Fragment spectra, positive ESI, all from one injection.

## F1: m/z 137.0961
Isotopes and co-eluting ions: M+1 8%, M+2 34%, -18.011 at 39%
43.018 (100, C2H3O+), 67.054 (52, C5H7+), 95.085 (43, C7H11+), 81.070 (37, C6H9+), 137.096 (30, C9H13O+ precursor), 122.072 (25, C8H10O+•), 79.054 (16, C6H7+), 55.054 (15, C4H7+), 91.054 (13, C7H7+), 109.101 (12, C8H13+), 109.064 (11, C7H9O+), 41.038 (10, C3H5+), 43.054 (8, C3H7+), 95.049 (7, C6H7O+), 93.070 (7, C7H9+), 69.070 (6, C5H9+), 42.034 (5), 107.049 (5, C7H7O+), 92.057 (4), 67.935 (4), 119.085 (4, C9H11+)
Call: The ion is C9H13O+. Confidence 1.00. RT = 13.9 min Energy setting: 35.

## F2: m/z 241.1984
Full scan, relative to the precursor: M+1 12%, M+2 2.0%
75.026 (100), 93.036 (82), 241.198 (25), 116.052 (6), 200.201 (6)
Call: Unknown. RT = 13.9 min Energy setting: 20.

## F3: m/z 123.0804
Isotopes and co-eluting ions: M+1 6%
43.018 (100, C2H3O+), 123.080 (68, C8H11O+ precursor), 67.054 (44, C5H7+), 79.054 (40, C6H7+), 80.057 (30), 55.054 (29, C4H7+), 81.070 (22, C6H9+), 95.049 (17, C6H7O+), 41.038 (17, C3H5+), 108.057 (15, C7H8O+•), 108.076 (13), 53.038 (10, C4H5+), 95.085 (9, C7H11+), 93.070 (9, C7H9+), 82.073 (9), 105.070 (8, C8H9+), 42.034 (8), 107.049 (7, C7H7O+), 65.038 (7, C5H5+), 56.965 (6), 77.038 (6, C6H5+), 69.033 (5, C4H5O+)
Call: The ion is C8H11O+. Confidence 1.00. RT = 13.9 min Energy setting: 45.

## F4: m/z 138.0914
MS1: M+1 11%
121.088 (100, C8H11N+•), 138.091 (18, C8H12NO+ precursor), 79.054 (14, C6H7+), 120.081 (10, C8H10N+), 95.073 (6), 106.065 (6, C7H8N+), 43.018 (4, C2H3O+), 94.065 (4, C6H8N+)
Call: The ion is C8H12NO+. Confidence 1.00. RT = 13.9 min Energy setting: 45.
Structure candidates, most likely first: 2,4,6-Trimethylpyridine 1-oxide, Cc1cc(C)[n+]([O-])c(C)c1 as [M+H]+: 0.17 | 1-hydroxy-2,3,6-trimethylpyridin-1-ium, Cc1ccc(C)[n+](O)c1C as [M]+: 0.06 | not listed: 0.77

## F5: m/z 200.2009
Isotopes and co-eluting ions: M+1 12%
88.075 (100, C4H10NO+), 131.162 (96), 145.141 (58), 89.079 (55), 130.159 (54, C8H20N+), 57.070 (50, C4H9+), 43.054 (49, C3H7+), 144.138 (38, C8H18NO+), 41.038 (36, C3H5+), 70.065 (28, C4H8N+), 71.049 (26, C4H7O+), 58.073 (25), 74.096 (23, C4H12N+), 43.018 (21, C2H3O+), 97.064 (18, C6H9O+), 44.057 (16), 75.099 (13), 42.042 (10), 72.052 (10), 71.068 (8), 55.934 (7), 95.085 (7, C7H11+)
Call: C12H26NO+; most likely C12H25NO as [M+H]+. No structure assigned. Confidence 0.95. RT = 13.9 min Energy setting: 35.
Structure candidates for C12H25NO [M+H]+, most likely first: N,N-dibutylbutanamide, CCCCN(CCCC)C(=O)CCC: 0.32 | not listed: 0.68

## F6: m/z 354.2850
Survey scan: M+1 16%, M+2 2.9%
103.075 (100, C5H11O2+), 59.049 (5, C3H7O+)
Call: C17H40NO6+; most likely C17H36O6 as [M+NH4]+. No structure assigned. Likely class: Organooxygen compounds. Confidence 0.93. RT = 13.9 min Energy setting: 20.
Structure candidates for C17H36O6 [M+NH4]+, most likely first: CCCCOCCOCCOCOCCOCCOCCCC: 0.42 | not listed: 0.58

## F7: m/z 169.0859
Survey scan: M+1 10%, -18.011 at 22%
109.064 (100, C7H9O+), 81.070 (38, C6H9+), 123.080 (38, C8H11O+), 43.018 (29, C2H3O+), 111.044 (17, C6H7O2+), 169.085 (8, C9H13O3+ precursor), 127.075 (8, C7H11O2+), 95.085 (7, C7H11+), 109.101 (6), 123.117 (5), 79.054 (5, C6H7+)
Call: C9H13O3+; most likely C9H12O3 as [M+H]+. No structure assigned. Confidence 0.83. RT = 13.9 min Energy setting: 20.
Structure candidates for C9H12O3 [M+H]+, most likely first: 3-methyl-2-(3-oxobutyl)-2H-furan-5-one, CC(=O)CCC1OC(=O)C=C1C: 0.27 | 3,5-dimethyl-5-(2-oxopropyl)furan-2-one, CC(=O)CC1(C)C=C(C)C(=O)O1: 0.14 | CC(=O)CCC1=C(C)COC1=O (in silico): 0.05 | not listed: 0.54

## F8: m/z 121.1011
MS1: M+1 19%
105.070 (100, C8H9+), 79.054 (67, C6H7+), 91.054 (42, C7H7+), 95.049 (37), 93.070 (34, C7H9+), 103.054 (27), 77.038 (18, C6H5+), 119.085 (14), 121.101 (13, C9H13+ precursor), 105.045 (12), 106.078 (8), 55.054 (6, C4H7+), 65.005 (5), 77.041 (5)
Call: The ion is C9H13+. Likely class: Benzene and substituted derivatives. Confidence 1.00. RT = 13.9 min Energy setting: 35.

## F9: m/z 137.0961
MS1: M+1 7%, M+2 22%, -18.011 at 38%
43.018 (100, C2H3O+), 67.054 (55, C5H7+), 81.070 (44, C6H9+), 95.085 (43, C7H11+), 137.096 (33, C9H13O+ precursor), 122.072 (25, C8H10O+•), 55.054 (16, C4H7+), 79.054 (15, C6H7+), 109.064 (13, C7H9O+), 41.038 (11, C3H5+), 109.101 (10, C8H13+), 91.054 (8, C7H7+), 43.054 (8, C3H7+), 93.070 (8, C7H9+), 95.049 (7, C6H7O+), 69.070 (7, C5H9+), 107.049 (6, C7H7O+), 92.057 (5), 42.034 (5)
Call: The ion is C9H13O+. Confidence 1.00. RT = 13.8 min Energy setting: 35.

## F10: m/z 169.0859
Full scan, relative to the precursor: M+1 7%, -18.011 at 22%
109.065 (100, C7H9O+), 123.080 (43, C8H11O+), 81.070 (41, C6H9+), 43.018 (29, C2H3O+), 111.044 (19, C6H7O2+), 169.086 (8, C9H13O3+ precursor), 127.075 (7, C7H11O2+), 95.085 (6, C7H11+), 123.117 (4)
Call: C9H13O3+; most likely C9H12O3 as [M+H]+. No structure assigned. Confidence 0.84. RT = 13.8 min Energy setting: 20.
Structure candidates for C9H12O3 [M+H]+, most likely first: 3-methyl-2-(3-oxobutyl)-2H-furan-5-one, CC(=O)CCC1OC(=O)C=C1C: 0.27 | 3,5-dimethyl-5-(2-oxopropyl)furan-2-one, CC(=O)CC1(C)C=C(C)C(=O)O1: 0.14 | CC(=O)CCC1=C(C)COC1=O (in silico): 0.05 | not listed: 0.54

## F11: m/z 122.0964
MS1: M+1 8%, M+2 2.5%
122.096 (100, C8H12N+ precursor), 79.054 (41, C6H7+), 107.073 (13, C7H9N+•), 81.070 (13, C6H9+), 53.038 (10, C4H5+), 106.065 (7, C7H8N+), 41.038 (5, C3H5+), 95.049 (4), 65.038 (2, C5H5+), 77.038 (2, C6H5+), 42.034 (2, C2H4N+)
Call: The ion is C8H12N+. Likely class: Pyridines and derivatives. Confidence 1.00. RT = 13.9 min Energy setting: 45.

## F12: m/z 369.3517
147.117 (100, C11H15+), 109.101 (93, C8H13+), 95.085 (83, C7H11+), 135.116 (67, C10H15+), 161.132 (62, C12H17+), 123.080 (60), 81.070 (51, C6H9+), 83.049 (47), 121.101 (39, C9H13+), 83.085 (39, C6H11+), 97.064 (33), 149.132 (32, C11H17+), 123.117 (32, C9H15+), 175.148 (32, C13H19+), 107.085 (32, C8H11+), 119.085 (30, C9H11+), 123.041 (30), 69.070 (28, C5H9+), 133.101 (27, C10H13+), 93.070 (25, C7H9+), 105.070 (22, C8H9+), 97.101 (22, C7H13+)
Call: The ion is C27H45+. Likely class: Steroids and steroid derivatives. Confidence 1.00. RT = 13.9 min Energy setting: 35.

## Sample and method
Organism: Homo sapiens
Instrument: Thermo Orbitrap Fusion Lumos Tribrid
Study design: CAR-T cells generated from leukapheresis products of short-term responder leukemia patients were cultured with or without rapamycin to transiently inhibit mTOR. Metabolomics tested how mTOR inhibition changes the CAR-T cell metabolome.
Sample: health: leukemia, short-term responder to CD19 CAR T therapy; method: reversed-phase positive mode; material: CAR-T cells; treatment: rapamycin (mTOR inhibitor)
Title: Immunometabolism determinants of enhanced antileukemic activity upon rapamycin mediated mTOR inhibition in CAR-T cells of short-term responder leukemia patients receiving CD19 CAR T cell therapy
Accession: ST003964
